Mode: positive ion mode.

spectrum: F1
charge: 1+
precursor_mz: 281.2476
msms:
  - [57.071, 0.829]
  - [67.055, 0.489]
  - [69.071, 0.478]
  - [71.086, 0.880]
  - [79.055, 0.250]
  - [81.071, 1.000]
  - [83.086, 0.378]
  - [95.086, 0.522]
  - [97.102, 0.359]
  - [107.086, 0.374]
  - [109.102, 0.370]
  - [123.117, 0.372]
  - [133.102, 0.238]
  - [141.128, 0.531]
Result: The ion is C18H33O2+. Likely class: Fatty Acyls. Estimated probability 1.00. Retention time: 6.1 min.
Annotated peaks: 57.071 = C4H9+; 67.055 = C5H7+; 69.071 = C5H9+; 71.086 = C5H11+; 79.055 = C6H7+; 81.071 = C6H9+; 83.086 = C6H11+; 95.086 = C7H11+; 97.102 = C7H13+; 107.086 = C8H11+; 109.102 = C8H13+; 123.117 = C9H15+; 133.102 = C10H13+; 141.128 = C9H17O+

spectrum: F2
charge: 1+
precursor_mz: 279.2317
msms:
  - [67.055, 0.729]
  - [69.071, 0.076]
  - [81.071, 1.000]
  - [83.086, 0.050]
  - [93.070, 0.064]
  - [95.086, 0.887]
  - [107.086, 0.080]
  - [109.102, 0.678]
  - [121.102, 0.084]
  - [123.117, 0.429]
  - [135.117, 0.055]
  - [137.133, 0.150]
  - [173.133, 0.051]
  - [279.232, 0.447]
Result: The ion is C18H31O2+. Likely class: Fatty Acyls. Estimated probability 1.00. Retention time: 6.1 min.
Annotated peaks: 67.055 = C5H7+; 69.071 = C5H9+; 81.071 = C6H9+; 83.086 = C6H11+; 93.070 = C7H9+; 95.086 = C7H11+; 107.086 = C8H11+; 109.102 = C8H13+; 121.102 = C9H13+; 123.117 = C9H15+; 135.117 = C10H15+; 137.133 = C10H17+; 279.232 = C18H31O2+ precursor

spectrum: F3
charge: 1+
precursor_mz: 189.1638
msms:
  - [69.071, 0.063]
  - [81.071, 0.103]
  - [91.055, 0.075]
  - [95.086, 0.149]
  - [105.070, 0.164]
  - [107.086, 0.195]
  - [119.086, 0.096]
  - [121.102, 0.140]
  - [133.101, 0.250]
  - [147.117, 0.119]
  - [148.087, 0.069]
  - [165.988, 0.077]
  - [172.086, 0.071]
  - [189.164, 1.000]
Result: The ion is C14H21+. Estimated probability 1.00. Retention time: 6.1 min.
Annotated peaks: 69.071 = C5H9+; 81.071 = C6H9+; 91.055 = C7H7+; 95.086 = C7H11+; 105.070 = C8H9+; 107.086 = C8H11+; 119.086 = C9H11+; 121.102 = C9H13+; 133.101 = C10H13+; 147.117 = C11H15+; 189.164 = C14H21+ precursor

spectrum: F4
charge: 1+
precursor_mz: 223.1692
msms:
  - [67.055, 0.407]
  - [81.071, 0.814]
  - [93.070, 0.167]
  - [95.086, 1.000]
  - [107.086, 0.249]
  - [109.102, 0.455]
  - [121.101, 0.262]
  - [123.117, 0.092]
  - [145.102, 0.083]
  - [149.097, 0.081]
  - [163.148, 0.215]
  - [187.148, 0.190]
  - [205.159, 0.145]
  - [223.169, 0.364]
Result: The ion is C14H23O2+. Estimated probability 1.00. Retention time: 6.2 min.
Annotated peaks: 67.055 = C5H7+; 81.071 = C6H9+; 93.070 = C7H9+; 95.086 = C7H11+; 107.086 = C8H11+; 109.102 = C8H13+; 121.101 = C9H13+; 123.117 = C9H15+; 145.102 = C11H13+; 149.097 = C10H13O+; 163.148 = C12H19+; 187.148 = C14H19+; 205.159 = C14H21O+; 223.169 = C14H23O2+ precursor

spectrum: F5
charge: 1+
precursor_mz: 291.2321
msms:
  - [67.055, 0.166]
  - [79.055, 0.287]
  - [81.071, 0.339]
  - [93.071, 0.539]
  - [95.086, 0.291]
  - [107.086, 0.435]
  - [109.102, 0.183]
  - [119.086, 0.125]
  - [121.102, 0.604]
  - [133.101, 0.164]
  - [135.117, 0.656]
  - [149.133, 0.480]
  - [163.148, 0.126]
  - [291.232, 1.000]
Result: The ion is C19H31O2+. Estimated probability 1.00. Retention time: 6.2 min.
Annotated peaks: 67.055 = C5H7+; 79.055 = C6H7+; 81.071 = C6H9+; 93.071 = C7H9+; 95.086 = C7H11+; 107.086 = C8H11+; 109.102 = C8H13+; 119.086 = C9H11+; 121.102 = C9H13+; 133.101 = C10H13+; 135.117 = C10H15+; 149.133 = C11H17+; 163.148 = C12H19+; 291.232 = C19H31O2+ precursor

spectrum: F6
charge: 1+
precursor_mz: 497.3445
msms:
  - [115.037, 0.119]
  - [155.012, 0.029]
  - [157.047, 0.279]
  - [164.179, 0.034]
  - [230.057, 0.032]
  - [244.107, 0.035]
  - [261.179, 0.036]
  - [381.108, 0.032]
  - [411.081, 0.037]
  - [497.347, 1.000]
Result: Unassigned. Retention time: 6.2 min.

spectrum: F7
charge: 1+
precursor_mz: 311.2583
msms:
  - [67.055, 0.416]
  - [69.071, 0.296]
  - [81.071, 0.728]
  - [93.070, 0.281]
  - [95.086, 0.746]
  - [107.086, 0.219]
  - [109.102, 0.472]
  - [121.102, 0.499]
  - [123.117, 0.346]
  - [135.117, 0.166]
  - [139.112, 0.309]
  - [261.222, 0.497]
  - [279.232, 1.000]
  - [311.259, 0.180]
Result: The ion is C19H35O3+. Estimated probability 1.00. Retention time: 6.3 min.
Annotated peaks: 67.055 = C5H7+; 69.071 = C5H9+; 81.071 = C6H9+; 93.070 = C7H9+; 95.086 = C7H11+; 107.086 = C8H11+; 109.102 = C8H13+; 121.102 = C9H13+; 123.117 = C9H15+; 135.117 = C10H15+; 139.112 = C9H15O+; 261.222 = C18H29O+; 279.232 = C18H31O2+; 311.259 = C19H35O3+ precursor

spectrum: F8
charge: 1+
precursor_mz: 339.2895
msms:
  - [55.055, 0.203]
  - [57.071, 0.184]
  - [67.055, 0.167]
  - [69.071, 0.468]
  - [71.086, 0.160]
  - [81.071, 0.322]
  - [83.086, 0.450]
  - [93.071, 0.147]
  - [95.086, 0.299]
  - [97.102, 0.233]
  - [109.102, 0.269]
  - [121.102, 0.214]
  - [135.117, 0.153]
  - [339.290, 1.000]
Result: The ion is C21H39O3+. Estimated probability 1.00. Retention time: 6.4 min.
Annotated peaks: 55.055 = C4H7+; 57.071 = C4H9+; 67.055 = C5H7+; 69.071 = C5H9+; 71.086 = C5H11+; 81.071 = C6H9+; 83.086 = C6H11+; 93.071 = C7H9+; 95.086 = C7H11+; 97.102 = C7H13+; 109.102 = C8H13+; 121.102 = C9H13+; 135.117 = C10H15+; 339.290 = C21H39O3+ precursor

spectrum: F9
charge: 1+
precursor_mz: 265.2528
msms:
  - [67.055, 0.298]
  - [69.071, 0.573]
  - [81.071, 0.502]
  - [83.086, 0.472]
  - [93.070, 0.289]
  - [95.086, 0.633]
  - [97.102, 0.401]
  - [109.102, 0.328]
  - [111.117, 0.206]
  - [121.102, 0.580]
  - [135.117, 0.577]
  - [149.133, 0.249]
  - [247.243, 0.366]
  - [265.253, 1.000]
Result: The ion is C18H33O+. Estimated probability 1.00. Retention time: 6.4 min.
Annotated peaks: 67.055 = C5H7+; 69.071 = C5H9+; 81.071 = C6H9+; 83.086 = C6H11+; 93.070 = C7H9+; 95.086 = C7H11+; 97.102 = C7H13+; 109.102 = C8H13+; 111.117 = C8H15+; 121.102 = C9H13+; 135.117 = C10H15+; 149.133 = C11H17+; 247.243 = C18H31+; 265.253 = C18H33O+ precursor

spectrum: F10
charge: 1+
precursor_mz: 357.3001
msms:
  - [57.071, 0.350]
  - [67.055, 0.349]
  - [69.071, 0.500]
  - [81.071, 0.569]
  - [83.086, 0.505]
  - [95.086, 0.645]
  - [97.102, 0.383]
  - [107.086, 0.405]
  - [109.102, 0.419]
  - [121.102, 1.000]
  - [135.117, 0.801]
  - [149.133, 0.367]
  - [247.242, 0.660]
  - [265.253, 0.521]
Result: Lipid MG 18:1 (C21H40O4, [M+H]+); chains and positions are not fixed. Estimated probability 0.98. Retention time: 6.4 min.
Annotated peaks: 57.071 = C4H9+; 67.055 = C5H7+; 69.071 = C5H9+; 81.071 = C6H9+; 83.086 = C6H11+; 95.086 = C7H11+; 97.102 = C7H13+; 107.086 = C8H11+; 109.102 = C8H13+; 121.102 = C9H13+; 135.117 = C10H15+; 149.133 = C11H17+; 247.242 = C18H31+; 265.253 = C18H33O+

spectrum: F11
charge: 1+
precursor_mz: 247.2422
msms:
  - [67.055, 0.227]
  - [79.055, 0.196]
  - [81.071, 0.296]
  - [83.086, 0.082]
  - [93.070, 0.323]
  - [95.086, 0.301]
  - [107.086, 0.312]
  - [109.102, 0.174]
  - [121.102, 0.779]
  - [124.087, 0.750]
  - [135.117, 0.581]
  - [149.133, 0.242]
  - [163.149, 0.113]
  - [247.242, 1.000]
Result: The ion is C18H31+. Estimated probability 1.00. Retention time: 6.4 min.
Annotated peaks: 67.055 = C5H7+; 79.055 = C6H7+; 81.071 = C6H9+; 83.086 = C6H11+; 93.070 = C7H9+; 95.086 = C7H11+; 107.086 = C8H11+; 109.102 = C8H13+; 121.102 = C9H13+; 135.117 = C10H15+; 149.133 = C11H17+; 163.149 = C12H19+; 247.242 = C18H31+ precursor

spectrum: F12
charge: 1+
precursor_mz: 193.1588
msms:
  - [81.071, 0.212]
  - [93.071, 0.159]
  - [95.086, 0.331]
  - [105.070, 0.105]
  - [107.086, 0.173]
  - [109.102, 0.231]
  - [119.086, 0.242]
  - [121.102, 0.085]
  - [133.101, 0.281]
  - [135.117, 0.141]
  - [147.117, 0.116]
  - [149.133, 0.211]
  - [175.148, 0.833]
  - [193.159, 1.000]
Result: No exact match. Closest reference: 12-Hydroxy lauric acid, O=C(O)CCCCCCCCCCCO ([M+H-2H2O]+ 181.1587), shifted by +12.0000 (+C). Ion formula C13H21O+. Retention time: 6.4 min.
Annotated peaks: 81.071 = C6H9+; 93.071 = C7H9+; 95.086 = C7H11+; 105.070 = C8H9+; 107.086 = C8H11+; 109.102 = C8H13+; 119.086 = C9H11+; 121.102 = C9H13+; 133.101 = C10H13+; 135.117 = C10H15+; 147.117 = C11H15+; 149.133 = C11H17+; 175.148 = C13H19+; 193.159 = C13H21O+ precursor

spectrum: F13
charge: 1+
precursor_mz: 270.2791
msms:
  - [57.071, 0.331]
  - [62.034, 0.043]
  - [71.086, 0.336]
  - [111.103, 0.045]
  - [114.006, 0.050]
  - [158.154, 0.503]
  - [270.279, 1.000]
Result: Likely formula C17H35NO ([M+H]+, ion C17H36NO+). Estimated probability 0.97. Retention time: 6.4 min.
Annotated peaks: 57.071 = C4H9+; 71.086 = C5H11+; 158.154 = C9H20NO+; 270.279 = C17H36NO+ precursor
Chance of each structure for C17H35NO [M+H]+: N,N-bis(2-ethylhexyl)formamide, CCCCC(CC)CN(C=O)CC(CC)CCCC: 0.28; N,N-dioctylformamide, CCCCCCCCN(C=O)CCCCCCCC: 0.06; N-octylnonanamide, CCCCCCCCNC(=O)CCCCCCCC: 0.04; other: 0.62

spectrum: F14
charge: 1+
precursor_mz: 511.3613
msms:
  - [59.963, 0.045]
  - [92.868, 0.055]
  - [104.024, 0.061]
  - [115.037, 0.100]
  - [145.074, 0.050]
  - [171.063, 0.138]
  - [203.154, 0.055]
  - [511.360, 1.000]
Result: Unassigned. Retention time: 6.5 min.

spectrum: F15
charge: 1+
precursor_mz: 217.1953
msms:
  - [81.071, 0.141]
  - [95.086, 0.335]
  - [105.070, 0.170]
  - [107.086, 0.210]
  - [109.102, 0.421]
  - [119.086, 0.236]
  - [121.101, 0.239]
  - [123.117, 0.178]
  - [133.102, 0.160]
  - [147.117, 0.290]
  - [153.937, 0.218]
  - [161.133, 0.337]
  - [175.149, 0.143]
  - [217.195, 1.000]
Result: The ion is C16H25+. Estimated probability 1.00. Retention time: 6.6 min.
Annotated peaks: 81.071 = C6H9+; 95.086 = C7H11+; 105.070 = C8H9+; 107.086 = C8H11+; 109.102 = C8H13+; 119.086 = C9H11+; 121.101 = C9H13+; 123.117 = C9H15+; 133.102 = C10H13+; 147.117 = C11H15+; 161.133 = C12H17+; 175.149 = C13H19+; 217.195 = C16H25+ precursor

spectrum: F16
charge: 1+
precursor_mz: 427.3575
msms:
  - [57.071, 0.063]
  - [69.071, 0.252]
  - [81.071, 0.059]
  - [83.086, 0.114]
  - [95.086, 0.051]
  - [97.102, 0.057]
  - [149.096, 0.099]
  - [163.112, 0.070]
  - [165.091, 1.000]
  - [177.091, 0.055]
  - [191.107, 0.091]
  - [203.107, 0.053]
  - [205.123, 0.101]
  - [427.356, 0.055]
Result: The ion is C29H47O2+. Estimated probability 0.99. Retention time: 6.6 min.
Annotated peaks: 57.071 = C4H9+; 69.071 = C5H9+; 81.071 = C6H9+; 83.086 = C6H11+; 95.086 = C7H11+; 97.102 = C7H13+; 149.096 = C10H13O+; 163.112 = C11H15O+; 165.091 = C10H13O2+; 177.091 = C11H13O2+; 191.107 = C12H15O2+; 203.107 = C13H15O2+; 205.123 = C13H17O2+; 427.356 = C29H47O2+ precursor

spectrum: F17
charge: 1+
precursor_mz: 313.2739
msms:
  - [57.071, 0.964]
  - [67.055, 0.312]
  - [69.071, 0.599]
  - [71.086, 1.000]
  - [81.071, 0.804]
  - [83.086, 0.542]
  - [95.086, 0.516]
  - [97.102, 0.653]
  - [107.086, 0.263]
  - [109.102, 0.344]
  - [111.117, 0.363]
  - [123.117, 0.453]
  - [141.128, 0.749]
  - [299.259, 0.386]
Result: The ion is C19H37O3+. Estimated probability 1.00. Retention time: 6.6 min.
Annotated peaks: 57.071 = C4H9+; 67.055 = C5H7+; 69.071 = C5H9+; 71.086 = C5H11+; 81.071 = C6H9+; 83.086 = C6H11+; 95.086 = C7H11+; 97.102 = C7H13+; 107.086 = C8H11+; 109.102 = C8H13+; 111.117 = C8H15+; 123.117 = C9H15+; 141.128 = C9H17O+; 299.259 = C18H35O3+

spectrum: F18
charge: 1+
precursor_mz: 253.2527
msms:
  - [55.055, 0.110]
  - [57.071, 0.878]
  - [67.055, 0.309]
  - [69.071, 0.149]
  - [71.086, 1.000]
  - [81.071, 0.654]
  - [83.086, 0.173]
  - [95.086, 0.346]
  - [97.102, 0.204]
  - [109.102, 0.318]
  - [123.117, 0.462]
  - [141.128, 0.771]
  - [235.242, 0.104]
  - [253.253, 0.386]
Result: The ion is C17H33O+. Estimated probability 1.00. Retention time: 6.6 min.
Annotated peaks: 55.055 = C4H7+; 57.071 = C4H9+; 67.055 = C5H7+; 69.071 = C5H9+; 71.086 = C5H11+; 81.071 = C6H9+; 83.086 = C6H11+; 95.086 = C7H11+; 97.102 = C7H13+; 109.102 = C8H13+; 123.117 = C9H15+; 141.128 = C9H17O+; 235.242 = C17H31+; 253.253 = C17H33O+ precursor

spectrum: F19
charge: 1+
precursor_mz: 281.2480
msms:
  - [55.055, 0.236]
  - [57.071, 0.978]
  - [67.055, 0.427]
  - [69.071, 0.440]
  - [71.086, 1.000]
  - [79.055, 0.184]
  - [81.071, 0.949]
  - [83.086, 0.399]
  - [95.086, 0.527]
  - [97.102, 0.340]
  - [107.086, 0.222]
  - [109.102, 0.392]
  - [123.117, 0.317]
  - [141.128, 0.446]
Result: The ion is C18H33O2+. Likely class: Fatty Acyls. Estimated probability 1.00. Retention time: 6.7 min.
Annotated peaks: 55.055 = C4H7+; 57.071 = C4H9+; 67.055 = C5H7+; 69.071 = C5H9+; 71.086 = C5H11+; 79.055 = C6H7+; 81.071 = C6H9+; 83.086 = C6H11+; 95.086 = C7H11+; 97.102 = C7H13+; 107.086 = C8H11+; 109.102 = C8H13+; 123.117 = C9H15+; 141.128 = C9H17O+

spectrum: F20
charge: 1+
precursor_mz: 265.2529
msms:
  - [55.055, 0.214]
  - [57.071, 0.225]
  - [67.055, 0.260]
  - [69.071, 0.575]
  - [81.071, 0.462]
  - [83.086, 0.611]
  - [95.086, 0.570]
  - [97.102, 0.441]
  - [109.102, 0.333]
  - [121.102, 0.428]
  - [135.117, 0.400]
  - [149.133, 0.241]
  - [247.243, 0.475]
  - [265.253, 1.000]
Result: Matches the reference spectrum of FA 18:1: C18H34O2, ion [M+H-H2O]+. Retention time: 6.8 min.
Annotated peaks: 55.055 = C4H7+; 57.071 = C4H9+; 67.055 = C5H7+; 69.071 = C5H9+; 81.071 = C6H9+; 83.086 = C6H11+; 95.086 = C7H11+; 97.102 = C7H13+; 109.102 = C8H13+; 121.102 = C9H13+; 135.117 = C10H15+; 149.133 = C11H17+; 247.243 = C18H31+; 265.253 = C18H33O+ precursor

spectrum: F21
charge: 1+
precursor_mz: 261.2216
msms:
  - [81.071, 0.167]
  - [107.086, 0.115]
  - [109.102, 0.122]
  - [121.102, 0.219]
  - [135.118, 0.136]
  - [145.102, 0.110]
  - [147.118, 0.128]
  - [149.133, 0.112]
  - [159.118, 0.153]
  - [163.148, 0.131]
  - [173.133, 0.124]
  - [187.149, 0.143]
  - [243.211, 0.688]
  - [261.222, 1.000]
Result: The ion is C18H29O+. Estimated probability 1.00. Retention time: 6.9 min.
Annotated peaks: 81.071 = C6H9+; 107.086 = C8H11+; 109.102 = C8H13+; 121.102 = C9H13+; 135.118 = C10H15+; 145.102 = C11H13+; 147.118 = C11H15+; 149.133 = C11H17+; 159.118 = C12H15+; 163.148 = C12H19+; 173.133 = C13H17+; 187.149 = C14H19+; 243.211 = C18H27+; 261.222 = C18H29O+ precursor

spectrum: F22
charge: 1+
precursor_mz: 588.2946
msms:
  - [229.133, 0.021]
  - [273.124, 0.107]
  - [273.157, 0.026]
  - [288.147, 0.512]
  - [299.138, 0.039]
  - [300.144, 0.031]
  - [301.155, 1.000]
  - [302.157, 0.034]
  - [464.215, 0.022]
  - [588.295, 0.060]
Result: Unassigned. Retention time: 7.3 min.

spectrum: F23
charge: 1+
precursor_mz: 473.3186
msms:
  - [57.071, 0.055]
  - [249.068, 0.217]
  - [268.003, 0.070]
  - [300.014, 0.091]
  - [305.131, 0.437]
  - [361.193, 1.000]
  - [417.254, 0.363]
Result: Likely formula C29H45O3P ([M+H]+, ion C29H46O3P+). Likely class: Benzene and substituted derivatives. Estimated probability 0.91. Retention time: 7.3 min.
Annotated peaks: 57.071 = C4H9+; 249.068 = C13H14O3P+; 305.131 = C17H22O3P+; 361.193 = C21H30O3P+
Chance of each structure for C29H45O3P [M+H]+: CC(C)(C)c1ccc(OP(C)(=O)Oc2ccc(C(C)(C)C)cc2C(C)(C)C)c(C(C)(C)C)c1: 0.25; bis(2,4-ditert-butylphenyl) methyl phosphite, COP(Oc1ccc(C(C)(C)C)cc1C(C)(C)C)Oc1ccc(C(C)(C)C)cc1C(C)(C)C: 0.14; Cc1cc(C(C)(C)C)c(OP(O)Oc2ccc(C(C)(C)C)cc2C(C)(C)C)c(C(C)(C)C)c1: 0.11; other: 0.50

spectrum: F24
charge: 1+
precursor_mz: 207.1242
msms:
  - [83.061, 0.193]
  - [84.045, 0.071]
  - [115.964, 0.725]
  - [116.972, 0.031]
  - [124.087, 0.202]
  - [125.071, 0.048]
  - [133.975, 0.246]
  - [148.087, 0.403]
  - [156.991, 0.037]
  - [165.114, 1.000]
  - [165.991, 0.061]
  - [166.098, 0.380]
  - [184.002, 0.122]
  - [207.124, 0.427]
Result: The ion is C10H15N4O+. Estimated probability 0.95. Retention time: 7.3 min.
Annotated peaks: 83.061 = C4H7N2+; 84.045 = C4H6NO+; 124.087 = C6H10N3+; 125.071 = C6H9N2O+; 148.087 = C8H10N3+; 165.114 = C8H13N4+; 166.098 = C8H12N3O+; 207.124 = C10H15N4O+ precursor

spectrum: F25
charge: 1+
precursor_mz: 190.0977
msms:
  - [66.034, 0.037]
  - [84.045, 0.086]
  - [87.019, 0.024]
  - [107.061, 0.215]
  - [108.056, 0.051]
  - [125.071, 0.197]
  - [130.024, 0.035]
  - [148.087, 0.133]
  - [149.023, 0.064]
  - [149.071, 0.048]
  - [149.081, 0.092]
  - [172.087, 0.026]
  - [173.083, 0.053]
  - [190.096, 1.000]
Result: No confident match or formula. Retention time: 7.4 min.

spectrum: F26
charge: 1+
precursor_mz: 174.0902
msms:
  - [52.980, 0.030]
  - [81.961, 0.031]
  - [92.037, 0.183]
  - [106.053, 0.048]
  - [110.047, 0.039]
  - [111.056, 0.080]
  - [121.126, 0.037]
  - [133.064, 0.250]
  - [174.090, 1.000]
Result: No annotation. Retention time: 7.6 min.

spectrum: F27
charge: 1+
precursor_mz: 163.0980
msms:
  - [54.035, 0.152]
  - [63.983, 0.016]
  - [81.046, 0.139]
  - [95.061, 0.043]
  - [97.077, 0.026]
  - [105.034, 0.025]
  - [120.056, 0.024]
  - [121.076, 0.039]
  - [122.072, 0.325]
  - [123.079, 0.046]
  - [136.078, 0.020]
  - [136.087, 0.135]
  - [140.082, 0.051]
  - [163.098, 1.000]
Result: The ion is C8H11N4+. Estimated probability 1.00. Retention time: 7.6 min.
Annotated peaks: 54.035 = C3H4N+; 81.046 = C4H5N2+; 95.061 = C5H7N2+; 97.077 = C5H9N2+; 120.056 = C6H6N3+; 121.076 = C7H9N2+; 122.072 = C6H8N3+; 123.079 = C6H9N3+•; 136.087 = C7H10N3+; 163.098 = C8H11N4+ precursor

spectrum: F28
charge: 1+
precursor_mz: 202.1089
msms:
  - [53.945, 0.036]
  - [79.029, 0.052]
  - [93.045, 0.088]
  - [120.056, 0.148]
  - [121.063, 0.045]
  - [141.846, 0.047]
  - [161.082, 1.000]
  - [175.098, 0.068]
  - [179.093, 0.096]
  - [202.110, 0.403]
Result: The ion is C10H12N5+. Estimated probability 1.00. Retention time: 7.6 min.
Annotated peaks: 79.029 = C4H3N2+; 93.045 = C5H5N2+; 120.056 = C6H6N3+; 161.082 = C8H9N4+; 175.098 = C9H11N4+; 202.110 = C10H12N5+ precursor

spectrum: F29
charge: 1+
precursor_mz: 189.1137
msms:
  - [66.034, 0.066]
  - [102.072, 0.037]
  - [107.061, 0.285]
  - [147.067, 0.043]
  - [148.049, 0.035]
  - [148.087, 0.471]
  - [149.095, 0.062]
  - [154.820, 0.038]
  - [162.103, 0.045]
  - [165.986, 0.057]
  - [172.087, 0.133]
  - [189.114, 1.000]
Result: The ion is C10H13N4+. Estimated probability 0.99. Retention time: 8.0 min.
Annotated peaks: 66.034 = C4H4N+; 107.061 = C6H7N2+; 147.067 = C7H7N4+; 148.087 = C8H10N3+; 149.095 = C8H11N3+•; 162.103 = C9H12N3+; 172.087 = C10H10N3+; 189.114 = C10H13N4+ precursor

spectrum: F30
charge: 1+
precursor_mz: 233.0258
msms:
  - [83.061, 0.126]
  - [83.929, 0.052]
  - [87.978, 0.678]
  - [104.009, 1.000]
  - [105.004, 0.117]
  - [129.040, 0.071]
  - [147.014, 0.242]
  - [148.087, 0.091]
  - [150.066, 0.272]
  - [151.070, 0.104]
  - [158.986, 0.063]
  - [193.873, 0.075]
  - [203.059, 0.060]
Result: No confident match or formula. Retention time: 8.1 min.

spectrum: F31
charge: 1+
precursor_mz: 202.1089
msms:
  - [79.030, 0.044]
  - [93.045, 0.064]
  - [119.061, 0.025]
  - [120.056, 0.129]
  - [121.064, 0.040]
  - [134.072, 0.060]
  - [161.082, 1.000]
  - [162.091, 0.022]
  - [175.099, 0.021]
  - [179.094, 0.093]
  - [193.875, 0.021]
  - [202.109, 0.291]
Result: The ion is C10H12N5+. Estimated probability 0.99. Retention time: 8.2 min.
Annotated peaks: 79.030 = C4H3N2+; 93.045 = C5H5N2+; 120.056 = C6H6N3+; 134.072 = C7H8N3+; 161.082 = C8H9N4+; 202.109 = C10H12N5+ precursor

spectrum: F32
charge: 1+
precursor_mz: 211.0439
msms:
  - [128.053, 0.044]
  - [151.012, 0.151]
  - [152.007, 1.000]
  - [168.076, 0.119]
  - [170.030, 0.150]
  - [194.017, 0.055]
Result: Not annotated. Retention time: 8.4 min.

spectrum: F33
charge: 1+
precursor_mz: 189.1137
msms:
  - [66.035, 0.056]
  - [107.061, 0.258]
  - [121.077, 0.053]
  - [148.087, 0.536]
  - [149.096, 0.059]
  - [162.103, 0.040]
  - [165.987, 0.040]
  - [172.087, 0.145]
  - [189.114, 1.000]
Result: The ion is C10H13N4+. Estimated probability 0.99. Retention time: 8.5 min.
Annotated peaks: 66.035 = C4H4N+; 107.061 = C6H7N2+; 121.077 = C7H9N2+; 148.087 = C8H10N3+; 149.096 = C8H11N3+•; 162.103 = C9H12N3+; 172.087 = C10H10N3+; 189.114 = C10H13N4+ precursor

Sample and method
Species: Homo sapiens
Acquired on: Q Exactive
Material: feces
Method: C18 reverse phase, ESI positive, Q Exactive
Treatment: anti-inflammatory diet
Extract: methanol-water (1:1)
Time: visit T2
Clinical group: rheumatoid arthritis
Project: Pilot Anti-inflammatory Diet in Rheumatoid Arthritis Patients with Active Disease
Keywords: rheumatoid arthritis, diet
